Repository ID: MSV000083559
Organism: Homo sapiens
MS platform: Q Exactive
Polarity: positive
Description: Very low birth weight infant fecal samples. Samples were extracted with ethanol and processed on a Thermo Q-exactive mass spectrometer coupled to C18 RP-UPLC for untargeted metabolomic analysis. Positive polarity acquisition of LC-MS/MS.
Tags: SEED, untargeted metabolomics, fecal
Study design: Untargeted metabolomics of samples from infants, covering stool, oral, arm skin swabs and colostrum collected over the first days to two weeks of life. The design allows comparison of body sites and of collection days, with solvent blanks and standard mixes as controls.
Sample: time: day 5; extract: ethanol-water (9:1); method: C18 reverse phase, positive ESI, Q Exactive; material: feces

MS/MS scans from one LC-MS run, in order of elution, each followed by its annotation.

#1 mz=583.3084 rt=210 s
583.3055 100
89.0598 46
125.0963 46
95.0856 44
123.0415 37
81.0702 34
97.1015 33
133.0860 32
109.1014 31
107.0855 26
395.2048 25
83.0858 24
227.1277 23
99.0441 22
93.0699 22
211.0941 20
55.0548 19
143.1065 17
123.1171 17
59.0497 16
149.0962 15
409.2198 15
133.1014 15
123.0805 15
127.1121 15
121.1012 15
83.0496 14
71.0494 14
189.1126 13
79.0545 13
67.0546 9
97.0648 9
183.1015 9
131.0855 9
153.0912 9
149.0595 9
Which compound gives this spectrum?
Ion C28H48NaO11+, likely [M+Na]+ of C28H48O11; structure open. Another ion of the same compound would help confirm this.
Peak assignments: m/z 55.0548 C4H7+ | m/z 59.0497 C3H7O+ | m/z 67.0546 C5H7+ | m/z 71.0494 C4H7O+ | m/z 79.0545 C6H7+ | m/z 81.0702 C6H9+ | m/z 83.0496 C5H7O+ | m/z 83.0858 C6H11+ | m/z 89.0598 C4H9O2+ | m/z 93.0699 C7H9+ | m/z 95.0856 C7H11+ | m/z 97.0648 C6H9O+ | m/z 97.1015 C7H13+ | m/z 99.0441 C5H7O2+ | m/z 107.0855 C8H11+ | m/z 109.1014 C8H13+ | m/z 121.1012 C9H13+ | m/z 123.0415 C5H8NaO2+ | m/z 123.0805 C8H11O+ | m/z 123.1171 C9H15+ | m/z 125.0963 C8H13O+ | m/z 127.1121 C8H15O+ | m/z 131.0855 C10H11+ | m/z 133.0860 C6H13O3+ | m/z 133.1014 C10H13+ | m/z 143.1065 C8H15O2+ | m/z 149.0595 C9H9O2+ | m/z 149.0962 C10H13O+ | m/z 153.0912 C9H13O2+ | m/z 183.1015 C10H15O3+ | m/z 189.1126 C9H17O4+ | m/z 211.0941 C9H16NaO4+ | m/z 227.1277 C12H19O4+ | m/z 409.2198 C20H34NaO7+ loss of C8H14O4 | m/z 583.3055 C28H48NaO11+ precursor

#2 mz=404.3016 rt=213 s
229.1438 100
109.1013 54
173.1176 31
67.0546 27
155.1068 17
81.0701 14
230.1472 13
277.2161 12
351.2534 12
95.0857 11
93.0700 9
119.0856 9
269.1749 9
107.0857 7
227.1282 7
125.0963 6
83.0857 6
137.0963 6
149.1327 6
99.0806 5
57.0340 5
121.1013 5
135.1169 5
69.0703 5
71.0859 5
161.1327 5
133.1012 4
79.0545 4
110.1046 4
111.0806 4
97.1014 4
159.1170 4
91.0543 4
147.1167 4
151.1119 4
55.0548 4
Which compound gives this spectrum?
Ion C21H42NO6+, likely [M+NH4]+ of C21H38O6; structure open.
Peak assignments: m/z 57.0340 C3H5O+ | m/z 67.0546 C5H7+ | m/z 69.0703 C5H9+ | m/z 71.0859 C5H11+ | m/z 79.0545 C6H7+ | m/z 81.0701 C6H9+ | m/z 83.0857 C6H11+ | m/z 91.0543 C7H7+ | m/z 93.0700 C7H9+ | m/z 95.0857 C7H11+ | m/z 97.1014 C7H13+ | m/z 99.0806 C6H11O+ | m/z 107.0857 C8H11+ | m/z 109.1013 C8H13+ | m/z 111.0806 C7H11O+ | m/z 119.0856 C9H11+ | m/z 121.1013 C9H13+ | m/z 125.0963 C8H13O+ | m/z 133.1012 C10H13+ | m/z 135.1169 C10H15+ | m/z 137.0963 C9H13O+ | m/z 149.1327 C11H17+ | m/z 155.1068 C9H15O2+ | m/z 159.1170 C12H15+ | m/z 161.1327 C12H17+ | m/z 173.1176 C9H17O3+ | m/z 229.1438 C12H21O4+ loss of C9H21NO2 | m/z 277.2161 C18H29O2+ loss of C3H13NO4 | m/z 351.2534 C21H35O4+ loss of 2 H2O + NH3

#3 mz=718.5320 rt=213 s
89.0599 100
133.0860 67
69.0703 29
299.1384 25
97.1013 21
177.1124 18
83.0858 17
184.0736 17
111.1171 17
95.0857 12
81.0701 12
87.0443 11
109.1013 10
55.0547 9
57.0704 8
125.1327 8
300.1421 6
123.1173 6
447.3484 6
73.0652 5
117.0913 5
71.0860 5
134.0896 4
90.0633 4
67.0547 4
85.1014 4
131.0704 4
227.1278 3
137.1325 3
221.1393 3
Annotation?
Ion formula C35H76NO13+; adduct and structure open.
Peak assignments: m/z 55.0547 C4H7+ | m/z 57.0704 C4H9+ | m/z 69.0703 C5H9+ | m/z 71.0860 C5H11+ | m/z 73.0652 C4H9O+ | m/z 81.0701 C6H9+ | m/z 83.0858 C6H11+ | m/z 87.0443 C4H7O2+ | m/z 89.0599 C4H9O2+ | m/z 95.0857 C7H11+ | m/z 97.1013 C7H13+ | m/z 109.1013 C8H13+ | m/z 111.1171 C8H15+ | m/z 117.0913 C6H13O2+ | m/z 123.1173 C9H15+ | m/z 125.1327 C9H17+ | m/z 133.0860 C6H13O3+ | m/z 177.1124 C8H17O4+ | m/z 184.0736 C9H12O4+• | m/z 299.1384 C14H21NO6+•

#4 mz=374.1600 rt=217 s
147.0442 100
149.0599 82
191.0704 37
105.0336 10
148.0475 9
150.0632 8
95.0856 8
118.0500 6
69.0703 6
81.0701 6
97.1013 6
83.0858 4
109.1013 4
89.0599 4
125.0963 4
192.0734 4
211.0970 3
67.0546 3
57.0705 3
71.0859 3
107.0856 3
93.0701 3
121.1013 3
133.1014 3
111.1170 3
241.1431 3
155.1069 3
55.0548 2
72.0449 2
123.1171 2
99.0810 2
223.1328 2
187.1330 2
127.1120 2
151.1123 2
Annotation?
Ion C20H24NO6+, likely [M+NH4]+ of C20H20O6; structure open.
Peak assignments: m/z 69.0703 C5H9+ | m/z 81.0701 C6H9+ | m/z 83.0858 C6H11+ | m/z 89.0599 C4H9O2+ | m/z 95.0856 C7H11+ | m/z 97.1013 C7H13+ | m/z 105.0336 C7H5O+ | m/z 109.1013 C8H13+ | m/z 147.0442 C9H7O2+ | m/z 149.0599 C9H9O2+ | m/z 191.0704 C11H11O3+ loss of C9H13NO3

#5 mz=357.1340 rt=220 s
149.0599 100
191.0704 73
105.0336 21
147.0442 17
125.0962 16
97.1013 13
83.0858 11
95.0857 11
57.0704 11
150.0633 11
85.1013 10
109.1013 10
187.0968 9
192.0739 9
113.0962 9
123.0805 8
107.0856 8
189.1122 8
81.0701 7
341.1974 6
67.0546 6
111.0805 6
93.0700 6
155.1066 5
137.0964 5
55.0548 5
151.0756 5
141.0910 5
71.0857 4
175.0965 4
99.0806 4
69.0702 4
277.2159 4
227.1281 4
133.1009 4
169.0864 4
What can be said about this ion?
Ion C20H21O6+, likely [M+H]+ of C20H20O6; structure open.
Peak assignments: m/z 55.0548 C4H7+ | m/z 57.0704 C4H9+ | m/z 67.0546 C5H7+ | m/z 71.0857 C5H11+ | m/z 81.0701 C6H9+ | m/z 83.0858 C6H11+ | m/z 85.1013 C6H13+ | m/z 93.0700 C7H9+ | m/z 95.0857 C7H11+ | m/z 97.1013 C7H13+ | m/z 99.0806 C6H11O+ | m/z 105.0336 C7H5O+ | m/z 107.0856 C8H11+ | m/z 109.1013 C8H13+ | m/z 111.0805 C7H11O+ | m/z 113.0962 C7H13O+ | m/z 123.0805 C8H11O+ | m/z 125.0962 C8H13O+ | m/z 137.0964 C9H13O+ | m/z 141.0910 C8H13O2+ | m/z 147.0442 C9H7O2+ | m/z 149.0599 C9H9O2+ | m/z 151.0756 C9H11O2+ | m/z 155.1066 C9H15O2+ | m/z 175.0965 C8H15O4+ loss of C12H6O2 | m/z 187.0968 C9H15O4+ loss of C11H6O2 | m/z 191.0704 C11H11O3+ loss of C9H10O3
